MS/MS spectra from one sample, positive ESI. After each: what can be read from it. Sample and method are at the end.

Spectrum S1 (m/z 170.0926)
83.0605 6 C4H7N2+ (loss of C3H5NO2)
96.0682 43
97.0761 12 C5H9N2+ (loss of C2H3NO2)
109.0762 54 C6H9N2+ (loss of CH3NO2)
124.0872 68 C6H10N3+ (loss of CH2O2)
125.0712 37 C6H9N2O+ (loss of CH3NO)
126.1028 20 C6H12N3+ (loss of CO2)
152.0708 33
153.0661 10 C7H9N2O2+ (loss of NH3)
170.0926 100 precursor
Best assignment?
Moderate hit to 3-methylhistidine, n1(C)cncc1CC(N)C(=O)O; C7H11N3O2 as [M+H]+. The formula is firmer than the structure. Could also be 1-Methyl-L-histidine (Cn1cnc(CC(N)C(=O)O)c1). Compound class: Organic acids and derivatives > Carboxylic acids and derivatives. It comes off at 18 s.

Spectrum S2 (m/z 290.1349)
70.0655 11 C4H8N+
86.0602 4 C4H8NO+
87.0442 5 C4H7O2+
112.0871 5 C5H10N3+ (loss of C6H10O6)
116.0708 3 C5H10NO2+ (loss of C6H10N2O4)
146.0927 15 C5H12N3O2+ (loss of C6H8O4)
200.1033 7 C8H14N3O3+ (loss of C3H6O3)
260.1243 7 C10H18N3O5+ (loss of CH2O)
272.1246 9 C11H18N3O5+ (loss of H2O)
290.1349 100 precursor
What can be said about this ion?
Ion formula C11H20N3O6+; adduct and structure open. (p = 0.93). It comes off at 18 s.

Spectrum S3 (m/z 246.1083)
70.0654 9 C4H8N+ (loss of C5H8N2O5)
72.0811 100 C4H10N+ (loss of C5H6N2O5)
84.0809 26 C5H10N+ (loss of C4H6N2O5)
86.0965 15 C5H12N+ (loss of C4H4N2O5)
116.0708 10 C5H10NO2+ (loss of C4H6N2O3)
130.0502 10 C5H8NO3+ (loss of C4H8N2O2)
132.0770 10 C4H10N3O2+ (loss of C5H6O3)
148.0607 35 C5H10NO4+ (loss of C4H6N2O)
228.1232 10
246.1084 43 precursor
What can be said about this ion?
Ion formula C9H16N3O5+; adduct and structure open. (p = 0.96). It comes off at 19 s.

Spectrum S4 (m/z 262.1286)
84.0809 16 C5H10N+ (loss of C6H10O6)
101.0598 18 C5H9O2+ (loss of C6H11NO4)
130.0866 13 C6H12NO2+ (loss of C5H8O4)
144.0658 14 C6H10NO3+ (loss of C5H10O3)
144.1022 11 C7H14NO2+ (loss of C4H6O4)
216.1232 15 C10H18NO4+ (loss of CH2O2)
226.1076 11 C11H16NO4+ (loss of 2 H2O)
244.1182 100 C11H18NO5+ (loss of H2O)
245.1220 13
262.1285 45 precursor
Annotation?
Ion formula C11H20NO6+; adduct and structure open. (p = 1.00). It comes off at 20 s.

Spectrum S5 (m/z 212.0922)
70.0654 73 C4H8N+ (loss of C6H6O4)
82.0653 47 C5H8N+ (loss of C5H6O4)
87.0441 38 C4H7O2+ (loss of C6H7NO2)
108.0445 24 C6H6NO+ (loss of C4H8O3)
125.0712 59
126.0552 35 C6H8NO2+ (loss of C4H6O2)
194.0817 36 C10H12NO3+ (loss of H2O)
194.0928 51
195.1133 20
212.0919 100 precursor
What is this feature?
Ion formula C10H14NO4+; adduct and structure open. (p = 0.99). It comes off at 20 s.

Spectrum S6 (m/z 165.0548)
59.0497 48
61.0289 26 C2H5O2+ (loss of C7H4O)
74.0240 27
83.0493 8 C5H7O+ (loss of C4H2O2)
95.0492 22 C6H7O+ (loss of C3H2O2)
101.0599 29
119.0494 35 C8H7O+ (loss of CH2O2)
123.0443 100 C7H7O2+ (loss of C2H2O)
147.0443 20 C9H7O2+ (loss of H2O)
148.0760 11
Identity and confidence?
Ion formula C9H9O3+; adduct and structure open. (p = 0.98). It comes off at 21 s.

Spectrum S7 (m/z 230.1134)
70.0654 15 C4H8N+ (loss of C5H8N2O4)
86.0601 8 C4H8NO+ (loss of C5H8N2O3)
86.0965 28 C5H12N+ (loss of C4H4N2O4)
87.0441 9 C4H7O2+ (loss of C5H9N3O2)
142.0865 19 C7H12NO2+ (loss of C2H4N2O2)
144.0770 15 C5H10N3O2+ (loss of C4H6O2)
156.0405 7 C5H6N3O3+ (loss of C4H10O)
198.0877 11 C8H12N3O3+ (loss of CH4O)
200.1034 16 C8H14N3O3+ (loss of CH2O)
230.1135 100 precursor
Which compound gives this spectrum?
Likely formula C9H15N3O4 ([M+H]+, ion C9H16N3O4+). (p = 0.73). It comes off at 22 s.

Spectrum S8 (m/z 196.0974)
55.0548 27 C4H7+ (loss of C6H7NO3)
83.0493 12 C5H7O+ (loss of C5H7NO2)
87.0442 8 C4H7O2+ (loss of C6H7NO)
96.0445 100 C5H6NO+ (loss of C5H8O2)
97.0479 6
101.0599 59 C5H9O2+ (loss of C5H5NO)
108.0445 9 C6H6NO+ (loss of C4H8O2)
179.0817 7
180.0294 30
196.0974 88 precursor
What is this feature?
Ion formula C10H14NO3+; adduct and structure open. (p = 0.99). It comes off at 22 s.
Candidates for C10H13NO3 [M+H]+, with the chance of each: 5-(4-oxo-1-pyridinyl)pentanoic acid, O=C(O)CCCCn1ccc(=O)cc1: 14%; O=C([O-])CCCC[n+]1cccc(O)c1 (in silico): 3%; none of these: 83%

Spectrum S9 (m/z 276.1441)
86.0602 100 C4H8NO+ (loss of C8H14O5)
86.0966 70 C5H12N+ (loss of C7H10O6)
88.0394 15 C3H6NO2+ (loss of C9H16O4)
116.0707 16 C5H10NO2+ (loss of C7H12O4)
132.1022 54 C6H14NO2+ (loss of C6H8O4)
138.0554 34 C7H8NO2+ (loss of C5H14O4)
146.0815 39 C6H12NO3+ (loss of C6H10O3)
230.1389 52 C11H20NO4+ (loss of CH2O2)
258.1338 54 C12H20NO5+ (loss of H2O)
276.1443 55 precursor
Best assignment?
Ion formula C12H22NO6+; adduct and structure open. Likely class: Carboxylic acids and derivatives. (p = 0.98). It comes off at 23 s.

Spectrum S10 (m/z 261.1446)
84.0809 10 C5H10N+ (loss of C6H11NO5)
86.0966 100 C5H12N+ (loss of C6H9NO5)
87.0999 5
114.0664 5
130.0502 5 C5H8NO3+ (loss of C6H13NO2)
136.0761 22 C8H10NO+ (loss of C3H11NO4)
148.0607 20 C5H10NO4+ (loss of C6H11NO)
216.0328 22
244.1182 5
261.1445 10 precursor
Annotation?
Level 3: C11H20N2O5 | [M+H]+ | Leu-Glu or isomer | CC(C)CC(N)C(=O)NC(CCC(=O)O)C(=O)O. (Organic acids and derivatives / Carboxylic acids and derivatives). It comes off at 23 s.

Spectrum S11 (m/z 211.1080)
55.0547 38 C4H7+ (loss of C6H8N2O3)
70.0654 12 C4H8N+ (loss of C6H7NO3)
83.0493 13 C5H7O+ (loss of C5H8N2O2)
87.0442 13 C4H7O2+ (loss of C6H8N2O)
101.0599 80 C5H9O2+ (loss of C5H6N2O)
111.0555 72 C5H7N2O+ (loss of C5H8O2)
126.0665 9
194.0818 17 C10H12NO3+ (loss of NH3)
194.0929 53
211.1080 100 precursor
Identity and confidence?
Ion formula C10H15N2O3+; adduct and structure open. (p = 0.99). It comes off at 24 s.

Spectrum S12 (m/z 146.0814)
60.0812 15
84.0446 39
84.0809 43 C5H10N+ (loss of CH2O3)
86.0602 100 C4H8NO+ (loss of C2H4O2)
87.0442 35 C4H7O2+ (loss of C2H5NO)
100.0758 6
102.0551 10
123.9646 8
130.0502 18
130.0866 19
What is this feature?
[M+H]+ of C6H11NO3. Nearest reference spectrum 4-acetamidobutanoate, CC(=O)NCCCC(=O)O; the fit is partial, so an isomer is as likely. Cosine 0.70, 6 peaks. Possibly an in-source product of S9. It comes off at 25 s.

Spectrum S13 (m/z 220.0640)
56.0500 4
74.0603 8 C3H8NO+ (loss of C5H6O3S)
84.0445 23 C4H6NO+ (loss of C4H8O3S)
88.0394 100 C3H6NO2+ (loss of C5H8O2S)
89.0427 3
112.0395 9 C5H6NO2+ (loss of C3H8O2S)
130.0502 77 C5H8NO3+ (loss of C3H6OS)
131.0535 4
162.0220 3
203.0819 3
Which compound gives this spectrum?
Likely formula C8H13NO4S ([M+H]+, ion C8H14NO4S+). Likely class: Carboxylic acids and derivatives. (p = 0.96). It comes off at 25 s.
Candidates for C8H13NO4S [M+H]+, with the chance of each: N-acetylalliin, C=CCS(=O)CC(NC(C)=O)C(=O)O: 13%; none of these: 87%

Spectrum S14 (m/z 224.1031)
55.0547 17 C4H7+ (loss of C6H7N3O3)
101.0599 32 C5H9O2+ (loss of C5H5N3O)
112.0507 55 C4H6N3O+ (loss of C6H8O2)
123.0919 26 C7H11N2+ (loss of C3H3NO3)
125.0712 10 C6H9N2O+ (loss of C4H5NO2)
164.0821 19 C8H10N3O+ (loss of C2H4O2)
206.0928 100 C10H12N3O2+ (loss of H2O)
207.0962 12
207.1128 10
208.0974 8
Which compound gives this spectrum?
Likely formula C10H13N3O3 ([M+H]+, ion C10H14N3O3+). (p = 0.79). It comes off at 28 s.

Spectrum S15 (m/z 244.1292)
70.0655 9 C4H8N+ (loss of C6H10N2O4)
87.0442 9 C4H7O2+ (loss of C6H11N3O2)
146.0927 15 C5H12N3O2+ (loss of C5H6O2)
152.0707 10 C8H10NO2+ (loss of C2H8N2O2)
180.0659 10 C9H10NO3+ (loss of CH8N2O)
181.0974 12 C9H13N2O2+ (loss of CH5NO2)
198.0767 12 C9H12NO4+ (loss of CH6N2)
209.0921 14 C10H13N2O3+ (loss of H2O + NH3)
227.1024 11 C10H15N2O4+ (loss of NH3)
244.1292 100 precursor
Which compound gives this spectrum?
Ion formula C10H18N3O4+; adduct and structure open. (p = 0.93). It comes off at 29 s.

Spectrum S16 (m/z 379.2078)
72.0811 31 C4H10N+
118.0865 32 C5H12NO2+
120.0810 24 C8H10N+
150.0916 41 C9H12NO+
166.0865 27 C9H12NO2+
216.1232 23 C10H18NO4+ (loss of C6H13NO4)
234.1337 22 C10H20NO5+ (loss of C6H11NO3)
295.1654 100 C15H23N2O4+ (loss of CH8O4)
296.1688 19
379.2086 44 precursor
What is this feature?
Likely formula C16H30N2O8 ([M+H]+, ion C16H31N2O8+). Likely class: Carboxylic acids and derivatives. (p = 0.98). It comes off at 31 s.
Candidates for C16H30N2O8 [M+H]+, with the chance of each: CC(C)C(NC(=O)C(NCC(=O)C(O)C(O)C(O)CO)C(C)C)C(=O)O (in silico): 11%; none of these: 89%

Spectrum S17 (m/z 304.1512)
84.0809 11 C5H10N+
86.0966 72 C5H12N+
110.0715 8 C5H8N3+ (loss of C7H14O6)
143.1182 100 C7H15N2O+ (loss of C5H7NO5)
157.1337 24 C8H17N2O+ (loss of C4H5NO5)
171.1131 19 C8H15N2O2+ (loss of C4H7NO4)
180.1021 8 C10H14NO2+ (loss of C2H8N2O4)
187.1445 14 C9H19N2O2+ (loss of C3H3NO4)
200.1398 17 C9H18N3O2+ (loss of C3H4O4)
304.1519 11 precursor
Annotation?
Likely formula C12H21N3O6 ([M+H]+, ion C12H22N3O6+). (p = 0.96). It comes off at 31 s.
Candidates for C12H21N3O6 [M+H]+, with the chance of each: Gly-Ile-Asp, CCC(C)C(NC(=O)CN)C(=O)NC(CC(=O)O)C(=O)O: 10%; Gly-Leu-Asp, CC(C)CC(NC(=O)CN)C(=O)NC(CC(=O)O)C(=O)O: 6%; none of these: 84%

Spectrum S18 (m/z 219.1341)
60.0448 97 C2H6NO+ (loss of C7H13NO3)
72.0810 8 C4H10N+ (loss of C5H9NO4)
86.0965 85 C5H12N+ (loss of C4H7NO4)
87.0554 10 C3H7N2O+ (loss of C6H12O3)
128.1072 9 C7H14NO+ (loss of C2H5NO3)
132.1022 100 C6H14NO2+ (loss of C3H5NO2)
173.1287 94 C8H17N2O2+ (loss of CH2O2)
174.1321 8
201.1237 10 C9H17N2O3+ (loss of H2O)
219.1340 21 precursor
Annotation?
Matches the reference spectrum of Serylleucine. Formula C9H18N2O4, ion [M+H]+, structure CC(C)CC(NC(=O)C(N)CO)C(=O)O. Ambiguous: Ser-Ile (CCC(C)C(NC(=O)C(N)CO)C(=O)O) fits too. It comes off at 32 s.

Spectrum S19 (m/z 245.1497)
86.0965 32 C5H12N+ (loss of C6H9NO4)
87.0554 30 C3H7N2O+ (loss of C8H14O3)
100.0757 28 C5H10NO+ (loss of C6H11NO3)
118.0864 19 C5H12NO2+ (loss of C6H9NO2)
141.1026 47 C7H13N2O+ (loss of C4H8O3)
166.0864 57 C9H12NO2+ (loss of C2H9NO2)
187.1080 33 C8H15N2O3+ (loss of C3H6O)
212.0920 57
229.1184 24 C10H17N2O4+ (loss of CH4)
245.1497 100 precursor
What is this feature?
Ion formula C11H21N2O4+; adduct and structure open. Likely class: Carboxylic acids and derivatives. (p = 0.99). It comes off at 32 s.

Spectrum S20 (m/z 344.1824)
70.0654 32 C4H8N+
72.0811 87 C4H10N+
86.0965 100 C5H12N+
114.0664 12 C4H8N3O+
116.0708 65 C5H10NO2+
185.1652 74 C10H21N2O+ (loss of C5H5NO5)
201.1239 29 C9H17N2O3+ (loss of C6H9NO3)
213.1602 29 C11H21N2O2+ (loss of C4H5NO4)
229.1186 21 C10H17N2O4+ (loss of C5H9NO2)
255.1088 22
What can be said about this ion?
Likely formula C15H25N3O6 ([M+H]+, ion C15H26N3O6+). Likely class: Carboxylic acids and derivatives. (p = 0.96). It comes off at 34 s.
Candidates for C15H25N3O6 [M+H]+, with the chance of each: Glu-Val-Pro, CC(C)C(NC(=O)C(N)CCC(=O)O)C(=O)N1CCCC1C(=O)O: 30%; none of these: 70%

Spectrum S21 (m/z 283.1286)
55.0547 13 C4H7+
70.0655 12 C4H8N+
100.0758 14 C5H10NO+ (loss of C8H9NO4)
101.0599 51 C5H9O2+ (loss of C8H10N2O3)
118.0864 91 C5H12NO2+ (loss of C8H7NO3)
123.0443 41 C7H7O2+ (loss of C6H12N2O3)
165.0548 31 C9H9O3+ (loss of C4H10N2O2)
183.0769 28 C8H11N2O3+ (loss of C5H8O2)
265.1176 14
283.1284 100 precursor
Identity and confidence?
Likely formula C13H18N2O5 ([M+H]+, ion C13H19N2O5+). (p = 0.72). It comes off at 35 s.

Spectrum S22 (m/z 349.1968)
72.0811 30 C4H10N+
86.0966 34 C5H12N+
143.1184 22 C7H15N2O+
150.0915 43 C9H12NO+ (loss of C6H17NO6)
173.1287 14 C8H17N2O2+ (loss of C7H12O5)
186.1129 29 C9H16NO3+ (loss of C6H13NO4)
189.1237 19 C8H17N2O3+ (loss of C7H12O4)
267.1340 39 C13H19N2O4+ (loss of C2H10O3)
295.1653 100 C15H23N2O4+ (loss of 3 H2O)
296.1697 19
What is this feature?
Likely formula C15H28N2O7 ([M+H]+, ion C15H29N2O7+). Likely class: Carboxylic acids and derivatives. (p = 0.89). It comes off at 35 s.

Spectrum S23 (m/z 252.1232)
55.0547 20 C4H7+ (loss of C9H11NO4)
59.0496 4 C3H7O+ (loss of C10H11NO3)
83.0493 8 C5H7O+ (loss of C8H11NO3)
101.0599 39 C5H9O2+ (loss of C8H9NO2)
120.0810 3 C8H10N+ (loss of C5H8O4)
136.0760 3 C8H10NO+ (loss of C5H8O3)
152.0708 64 C8H10NO2+ (loss of C5H8O2)
153.0741 6
162.0914 3 C10H12NO+ (loss of C3H6O3)
252.1232 100 precursor
Annotation?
Ion formula C13H18NO4+; adduct and structure open. (p = 1.00). It comes off at 36 s.

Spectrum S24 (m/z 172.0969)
72.0447 27 C3H6NO+ (loss of C5H8O2)
86.0965 35 C5H12N+ (loss of C3H2O3)
101.0598 22 C5H9O2+ (loss of C3H5NO)
126.0916 100 C7H12NO+ (loss of CH2O2)
137.0602 18 C8H9O2+ (loss of H2O + NH3)
144.1022 35 C7H14NO2+ (loss of CO)
148.9772 18
155.0816 20
155.1068 19
172.0970 43 precursor
What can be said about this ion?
Ion formula C8H14NO3+; adduct and structure open. (p = 0.99). It comes off at 36 s.

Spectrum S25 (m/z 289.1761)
86.0966 25 C5H12N+
101.0599 17 C5H9O2+ (loss of C8H16N2O3)
126.0916 41 C7H12NO+ (loss of C6H13NO4)
143.1182 19 C7H15N2O+ (loss of C6H10O4)
144.1022 100 C7H14NO2+ (loss of C6H11NO3)
154.0865 54 C8H12NO2+ (loss of C5H13NO3)
173.1287 27 C8H17N2O2+ (loss of C5H8O3)
190.0978 13
191.1182 35 C11H15N2O+ (loss of C2H10O4)
289.1763 34 precursor
What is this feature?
Likely formula C13H24N2O5 ([M+H]+, ion C13H25N2O5+). Likely class: Carboxylic acids and derivatives. (p = 0.93). It comes off at 38 s.

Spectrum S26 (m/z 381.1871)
72.0812 47 C4H10N+
74.0603 67 C3H8NO+
98.0602 64 C5H8NO+
116.0708 68 C5H10NO2+
118.0865 47 C5H12NO2+
197.1290 25 C10H17N2O2+ (loss of C5H12O7)
219.1341 100 C9H19N2O4+ (loss of C6H10O5)
243.1341 99 C11H19N2O4+ (loss of C4H10O5)
261.1450 97 C11H21N2O5+ (loss of C4H8O4)
297.1450 37 C14H21N2O5+ (loss of CH8O4)
Best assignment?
Likely formula C15H28N2O9 ([M+H]+, ion C15H29N2O9+). (p = 0.82). It comes off at 38 s.

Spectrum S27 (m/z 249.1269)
56.0500 43 C3H6N+ (loss of C7H15NO3S)
61.0111 9 C2H5S+ (loss of C8H16N2O3)
72.0811 9 C4H10N+ (loss of C6H11NO3S)
74.0604 5 C3H8NO+ (loss of C7H13NO2S)
104.0530 100 C4H10NS+ (loss of C6H11NO3)
107.0857 7
125.0964 13
201.1239 11 C9H17N2O3+ (loss of CH4S)
203.1215 5 C9H19N2OS+ (loss of CH2O2)
249.1250 11 precursor
Best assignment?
C10H20N2O3S, [M+H]+: met-val or an isomer (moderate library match). CSCCC(N)C(=O)NC(C(=O)O)C(C)C. It comes off at 40 s.

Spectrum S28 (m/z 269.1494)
55.0548 5 C4H7+
69.0451 9 C3H5N2+
83.0606 4 C4H7N2+ (loss of C9H14O4)
87.0441 3 C4H7O2+ (loss of C9H14N2O2)
101.0599 9 C5H9O2+ (loss of C8H12N2O2)
110.0714 4
169.0974 14 C8H13N2O2+ (loss of C5H8O2)
183.1131 4 C9H15N2O2+ (loss of C4H6O2)
251.1390 4 C13H19N2O3+ (loss of H2O)
269.1496 100 precursor
Which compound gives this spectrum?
Tentative composition C13H21N2O4+. (p = 0.60). It comes off at 40 s.

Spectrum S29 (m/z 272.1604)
70.0655 13 C4H8N+
72.0811 12 C4H10N+
86.0967 4 C5H12N+ (loss of C7H10N2O4)
87.0442 22
116.0708 100 C5H10NO2+ (loss of C7H12N2O2)
117.0739 5
129.1025 37 C6H13N2O+ (loss of C6H9NO3)
141.0661 6 C6H9N2O2+ (loss of C6H13NO2)
157.0970 5
169.0614 4 C7H9N2O3+ (loss of C5H13NO)
What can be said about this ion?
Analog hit: Valylproline | CC(C)C(N)C(=O)N1CCCC1C(=O)O | [M+H]+ | delta +57.0215 | +C2H3NO. 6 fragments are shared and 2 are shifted. Ion C12H22N3O4+, neutral C12H21N3O4. The scaffold is a hypothesis. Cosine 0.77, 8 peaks. It comes off at 41 s.

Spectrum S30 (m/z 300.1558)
55.0548 6 C4H7+
87.0441 6 C4H7O2+
89.0598 4 C4H9O2+
101.0599 10 C5H9O2+ (loss of C8H13N3O3)
126.0914 7 C7H12NO+ (loss of C6H10N2O4)
144.1022 15 C7H14NO2+ (loss of C6H8N2O3)
154.0977 7 C7H12N3O+ (loss of C6H10O4)
182.0928 12 C8H12N3O2+ (loss of C5H10O3)
282.1449 29 C13H20N3O4+ (loss of H2O)
300.1556 100 precursor
Identity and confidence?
Tentative composition C13H22N3O5+. (p = 0.75). It comes off at 43 s.

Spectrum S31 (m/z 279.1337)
70.0655 17 C4H8N+
72.0811 11 C4H10N+
95.0492 11 C6H7O+ (loss of C8H12N2O3)
101.0598 14 C5H9O2+ (loss of C9H10N2O2)
116.0709 76 C5H10NO2+ (loss of C9H9NO2)
136.0761 100 C8H10NO+ (loss of C6H9NO3)
149.0235 10 C8H5O3+ (loss of C6H14N2O)
261.1236 74 C14H17N2O3+ (loss of H2O)
262.1285 15
279.1341 80 precursor
Identity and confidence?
Likely formula C14H18N2O4 ([M+H]+, ion C14H19N2O4+). (p = 0.97). It comes off at 44 s.
Candidates for C14H18N2O4 [M+H]+, with the chance of each: tyrosyl-proline, NC(Cc1ccc(O)cc1)C(=O)N1CCCC1C(=O)O: 30%; none of these: 70%

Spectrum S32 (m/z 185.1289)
98.0602 6 C5H8NO+ (loss of C4H9NO)
100.0758 7 C5H10NO+ (loss of C4H7NO)
125.1076 29 C7H13N2+ (loss of C2H4O2)
126.0916 100 C7H12NO+ (loss of C2H5NO)
127.0949 8
143.1182 14 C7H15N2O+ (loss of C2H2O)
185.1289 21 precursor
Which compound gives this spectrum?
Ion formula C9H17N2O2+; adduct and structure open. (p = 1.00). It comes off at 45 s.

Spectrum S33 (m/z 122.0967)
62.9295 9
67.0546 5 C5H7+ (loss of C3H5N)
80.0498 5 C5H6N+ (loss of C3H6)
94.0652 5 C6H8N+ (loss of C2H4)
96.0445 6
103.9558 4
105.0701 50 C8H9+ (loss of NH3)
106.0735 5
107.0731 8 C7H9N+•
122.0967 100 precursor
What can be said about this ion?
Ion formula C8H12N+; adduct and structure open. (p = 1.00). It comes off at 46 s.

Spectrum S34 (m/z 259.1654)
55.0548 5 C4H7+
86.0966 3 C5H12N+ (loss of C7H11NO4)
101.0599 28 C5H9O2+ (loss of C7H14N2O2)
121.0650 4 C8H9O+ (loss of C4H14N2O3)
159.1129 3 C7H15N2O2+ (loss of C5H8O2)
197.1288 3 C10H17N2O2+ (loss of C2H6O2)
198.1131 4 C10H16NO3+ (loss of C2H7NO)
216.1232 3 C10H18NO4+ (loss of C2H5N)
243.1344 3 C11H19N2O4+ (loss of CH4)
259.1655 100 precursor
Identity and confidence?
Ion formula C12H23N2O4+; adduct and structure open. (p = 0.99). It comes off at 48 s.

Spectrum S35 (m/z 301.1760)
72.0811 7 C4H10N+
86.0966 20 C5H12N+
158.1176 3 C8H16NO2+ (loss of C6H9NO3)
185.1653 11 C10H21N2O+ (loss of C4H4O4)
205.1340 4 C12H17N2O+ (loss of C2H8O4)
223.1445 5 C12H19N2O2+ (loss of C2H6O3)
247.1440 6 C14H19N2O2+ (loss of 3 H2O)
265.1547 7 C14H21N2O3+ (loss of 2 H2O)
283.1648 7 C14H23N2O4+ (loss of H2O)
301.1760 100 precursor
Best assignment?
Ion formula C14H25N2O5+; adduct and structure open. (p = 0.98). It comes off at 49 s.
Candidates for C14H24N2O5 [M+H]+, with the chance of each: CC12CN3CC(C)(CN(C1)C3C(O)C(O)C(O)CO)C2=O: 18%; none of these: 82%

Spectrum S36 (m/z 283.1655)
55.0548 3 C4H7+
59.0496 1 C3H7O+
83.0494 3 C5H7O+
83.0605 11 C4H7N2+
101.0599 6 C5H9O2+ (loss of C9H14N2O2)
123.0558 1 C6H7N2O+ (loss of C8H16O3)
183.0768 1 C8H11N2O3+ (loss of C6H12O)
183.1132 15 C9H15N2O2+ (loss of C5H8O2)
265.1188 2
283.1654 100 precursor
Identity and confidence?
Tentative composition C14H23N2O4+. (p = 0.62). It comes off at 50 s.

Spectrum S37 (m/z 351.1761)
72.0447 15 C3H6NO+
86.0966 66 C5H12N+
132.1023 88 C6H14NO2+
143.1183 61 C7H15N2O+
167.1181 19 C9H15N2O+ (loss of C5H12O7)
185.1289 50 C9H17N2O2+ (loss of C5H10O6)
189.1237 58 C8H17N2O3+ (loss of C6H10O5)
221.1287 14 C12H17N2O2+ (loss of C2H10O6)
231.1343 100 C10H19N2O4+ (loss of C4H8O4)
267.1341 48 C13H19N2O4+ (loss of CH8O4)
Which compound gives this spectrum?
Likely formula C14H26N2O8 ([M+H]+, ion C14H27N2O8+). Likely class: Carboxylic acids and derivatives. (p = 0.96). It comes off at 50 s.

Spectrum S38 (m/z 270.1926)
87.0443 10 C4H7O2+ (loss of C8H17N5)
103.0391 7
152.0820 6 C7H10N3O+ (loss of C5H14N2O)
183.1496 22 C10H19N2O+ (loss of C2H5N3O)
211.1444 95 C11H19N2O2+ (loss of CH5N3)
212.1480 12
235.1441 16
253.1547 26
253.1663 15 C12H21N4O2+ (loss of NH3)
270.1927 100 precursor
Identity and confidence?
Likely formula C12H23N5O2 ([M+H]+, ion C12H24N5O2+). Likely class: Carboxylic acids and derivatives. (p = 0.93). It comes off at 54 s.
Candidates for C12H23N5O2 [M+H]+, with the chance of each: cyclo(L-Leu-Arg), CC(C)CC1NC(=O)C(CCCNC(=N)N)NC1=O: 36%; CCC(C)C1NC(=O)C(CCCNC(=N)N)NC1=O (in silico): 8%; none of these: 56%

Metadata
Species: Homo sapiens
Mass spectrometer: Q Exactive
Study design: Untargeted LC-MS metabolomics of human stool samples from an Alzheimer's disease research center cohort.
Material: stool
Dataset: U19 Stanford ADRC Samples
Accession: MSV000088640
